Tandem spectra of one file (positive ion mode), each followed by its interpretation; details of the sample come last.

Scan(title="F1", precursor_mz=329.2476, z="1+", MZ=[67.0543, 79.0542, 81.0699, 90.0549, 91.0542, 93.0699, 95.0855, 105.0699, 107.0856, 109.1014, 117.0700, 119.0857, 121.1012, 131.0857, 133.1012, 145.1015, 161.1324, 329.2475], y=[30, 27, 35, 25, 35, 40, 23, 29, 29, 18, 16, 25, 25, 24, 20, 22, 19, 100], ann=["C5H7+", "C6H7+", "C6H9+", "", "C7H7+", "C7H9+", "C7H11+", "C8H9+", "C8H11+", "C8H13+", "C9H9+", "C9H11+", "C9H13+", "C10H11+", "C10H13+", "C11H13+", "C12H17+", "C22H33O2+ (precursor)"])
Interpretation: Composition C22H33O2+; not identified further. Likely class: Fatty Acyls. Confidence 1.00. Eluted at 517 s.

Scan(title="F2", precursor_mz=466.3298, z="1+", MZ=[55.0545, 56.0496, 57.0701, 58.0654, 67.0541, 69.0698, 81.0699, 83.0857, 84.0808, 95.0853, 98.9843, 149.0963, 151.0759, 155.0100, 294.3152, 312.3260, 448.3180, 466.3280], y=[7, 7, 6, 9, 6, 12, 9, 10, 27, 13, 8, 9, 33, 12, 100, 55, 38, 73], ann=["C4H7+", "C3H6N+", "C4H9+", "C3H8N+", "C5H7+", "C5H9+", "C6H9+", "C6H11+", "C5H10N+", "C7H11+", "H4O4P+", "C10H13O+", "C9H11O2+", "C3H8O5P+", "C20H40N+", "C20H42NO+", "C23H47NO5P+ (loss of H2O)", "C23H49NO6P+ (precursor)"])
Interpretation: C23H49NO6P+; most likely C23H48NO6P as [M+H]+. No structure assigned. Likely class: Glycerophospholipids. Confidence 0.95. Eluted at 513 s.

Scan(title="F3", precursor_mz=524.2990, z="1+", MZ=[55.0546, 60.0447, 67.0544, 69.0700, 81.0698, 83.0855, 88.0394, 95.0855, 97.1013, 98.9842, 104.1071, 106.0500, 155.0104, 165.0906, 184.0738, 265.2523, 339.2891, 419.2554], y=[20, 13, 16, 26, 18, 23, 80, 19, 11, 30, 12, 27, 27, 11, 12, 16, 100, 14], ann=["C4H7+", "C2H6NO+", "C5H7+", "C5H9+", "C6H9+", "C6H11+", "C3H6NO2+", "C7H11+", "C7H13+", "H4O4P+", "C5H14NO+", "C3H8NO3+", "C3H8O5P+", "C10H13O2+", "C5H15NO4P+", "C18H33O+", "C21H39O3+", "C21H40O6P+"])
Interpretation: Lipid LPS 18:1 (C24H46NO9P, [M+H]+); chains and positions are not fixed. Confidence 0.94. Eluted at 518 s.

Scan(title="F4", precursor_mz=186.2220, z="1+", MZ=[57.0701, 72.0809, 74.0963, 78.9813, 85.0969, 90.1191, 116.9516, 118.9673, 119.9752, 121.9661, 128.1426, 130.1592, 186.2217], y=[10, 2, 5, 1, 1, 1, 2, 4, 7, 2, 2, 19, 100], ann=["C4H9+", "C4H10N+", "C4H12N+", "", "", "", "", "", "", "", "C8H18N+ (loss of C4H10)", "C8H20N+ (loss of C4H8)", "C12H28N+ (precursor)"])
Interpretation: Composition C12H28N+; not identified further. Likely class: Organonitrogen compounds. Confidence 1.00. Eluted at 519 s.

Scan(title="F5", precursor_mz=443.3523, z="1+", MZ=[55.0545, 57.0701, 67.0544, 69.0700, 81.0699, 83.0856, 93.0699, 95.0855, 97.1014, 105.0700, 107.0856, 109.1013, 111.1169, 121.1015, 123.1172, 139.0755, 149.0961, 165.0911], y=[44, 31, 36, 97, 77, 51, 18, 87, 26, 17, 32, 58, 18, 23, 28, 62, 100, 40], ann=["C4H7+", "C4H9+", "C5H7+", "C5H9+", "C6H9+", "C6H11+", "C7H9+", "C7H11+", "", "C8H9+", "C8H11+", "C8H13+", "", "C9H13+", "C9H15+", "", "C10H13O+", "C10H13O2+"])
Interpretation: Level 3: related to the [M+H]+ ion of 11-oxo-alpha-amyrin, CC1CCC2(C)CCC3(C)C(=CC(=O)C4C5(C)CCC(O)C(C)(C)C5CCC43C)C2C1C, with +O -CH2 (+1.9793 Da). So [M+H]+ of C29H46O3. Treat the relationship as a lead only. Eluted at 517 s.

Scan(title="F6", precursor_mz=130.1593, z="1+", MZ=[57.0701, 74.0236, 74.0964, 77.9988, 84.0807, 86.0964, 87.0041, 88.1121, 113.9638, 130.1591], y=[8, 2, 9, 3, 2, 2, 11, 51, 3, 100], ann=["C4H9+ (loss of C4H11N)", "", "C4H12N+ (loss of C4H8)", "", "", "C5H12N+ (loss of C3H8)", "", "C5H14N+ (loss of C3H6)", "", "C8H20N+ (precursor)"])
Interpretation: Composition C8H20N+; not identified further. Likely class: Organonitrogen compounds. May be an in-source fragment. Confidence 1.00. Eluted at 517 s.

Scan(title="F7", precursor_mz=459.3474, z="1+", MZ=[55.0545, 69.0700, 81.0699, 83.0856, 95.0856, 97.1012, 109.1014, 137.0961, 149.0962, 163.1119, 165.0911, 177.0910, 191.1068, 203.1066, 205.1223, 413.3438, 441.3358, 459.3464], y=[11, 16, 14, 8, 11, 7, 10, 9, 15, 7, 100, 10, 7, 7, 12, 8, 18, 8], ann=["C4H7+", "C5H9+", "C6H9+", "C6H11+", "C7H11+", "C7H13+", "C8H13+", "C9H13O+", "C10H13O+", "C11H15O+", "C10H13O2+", "C11H13O2+", "C12H15O2+", "C13H15O2+", "C13H17O2+", "", "C29H45O3+ (loss of H2O)", "C29H47O4+ (precursor)"])
Interpretation: Composition C29H47O4+; not identified further. Likely class: Prenol lipids. Confidence 1.00. Eluted at 519 s.

Scan(title="F8", precursor_mz=158.1178, z="1+", MZ=[56.0497, 69.0699, 70.0652, 72.0807, 86.0964, 102.0551, 102.0913, 112.1121, 130.1226, 158.1177], y=[40, 22, 9, 3, 45, 22, 6, 100, 7, 20], ann=["C3H6N+", "C5H9+ (loss of C3H7NO2)", "C4H8N+ (loss of C4H8O2)", "", "C5H12N+ (loss of C3H4O2)", "C4H8NO2+ (loss of C4H8)", "C5H12NO+ (loss of C3H4O)", "C7H14N+ (loss of CH2O2)", "C7H16NO+ (loss of CO)", "C8H16NO2+ (precursor)"])
Interpretation: C8H16NO2+; most likely C8H15NO2 as [M+H]+. No structure assigned. Confidence 0.87. Eluted at 517 s.
Structure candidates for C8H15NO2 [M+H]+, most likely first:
- 2-(ethenylamino)-4-methylpentanoic acid, C=CNC(CC(C)C)C(=O)O, p=13%
- 2-methyl-4-(2-methylpropyl)-1,3-oxazolidin-5-one, CC(C)CC1NC(C)OC1=O, p=4%
- something else, p=83%

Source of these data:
Organism or sample type: Mus musculus
MS platform: Q Exactive
Study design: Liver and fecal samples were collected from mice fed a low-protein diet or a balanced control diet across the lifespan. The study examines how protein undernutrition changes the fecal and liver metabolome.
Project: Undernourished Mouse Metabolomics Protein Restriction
